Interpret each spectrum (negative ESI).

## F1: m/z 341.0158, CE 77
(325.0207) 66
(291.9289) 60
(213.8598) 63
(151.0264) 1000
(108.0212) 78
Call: Unassigned. Retention time: 226 s.

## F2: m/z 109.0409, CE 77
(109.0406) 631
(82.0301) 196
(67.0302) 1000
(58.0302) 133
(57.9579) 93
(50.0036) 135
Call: No confident match or formula. Retention time: 223 s.

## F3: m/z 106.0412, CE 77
(106.0413) 1000 [C5H4N3- (precursor)]
(65.0145) 130 [C3HN2- loss of C2H3N]
(64.0194) 132 [C4H2N- loss of CH2N2]
(41.0146) 642
Call: Composition C5H4N3-; not identified further. Retention time: 226 s.

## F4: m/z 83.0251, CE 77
(83.0251) 1000 [C3H3N2O- (precursor)]
(69.0092) 33 [C2HN2O- loss of CH2]
(68.0018) 58 [C2N2O-•]
(41.9985) 108 [CNO- loss of C2H3N]
(41.0146) 364
(40.0066) 54
Call: C3H3N2O-; most likely C3H4N2O as [M-H]-. No structure assigned. Retention time: 224 s.
Candidates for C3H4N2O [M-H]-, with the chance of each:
- 0.43 N-cyanoacetamide, CC(=O)NC#N
- 0.57 not listed

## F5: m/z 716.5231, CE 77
(413.8188) 42
(281.2490) 1000 [C18H33O2-]
(255.2330) 367 [C16H31O2-]
(254.2198) 55
(253.2182) 132 [C16H29O2-]
(140.0125) 70 [C2H7NO4P-]
(78.9594) 146 [O3P-]
Call: Lipid: PE 16:0_18:1 (C39H76NO8P, [M-H]-). Chain lengths come from the fragments; sn-positions and double-bond positions are open. Retention time: 227 s.

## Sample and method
Organism or sample type: Escherichia coli
Acquired on: Thermo Orbitrap Exploris 240
Sample metadata: dose: 4x MIC; time: 0 h; material: bacterial cell pellet; strain: clinical isolate
Data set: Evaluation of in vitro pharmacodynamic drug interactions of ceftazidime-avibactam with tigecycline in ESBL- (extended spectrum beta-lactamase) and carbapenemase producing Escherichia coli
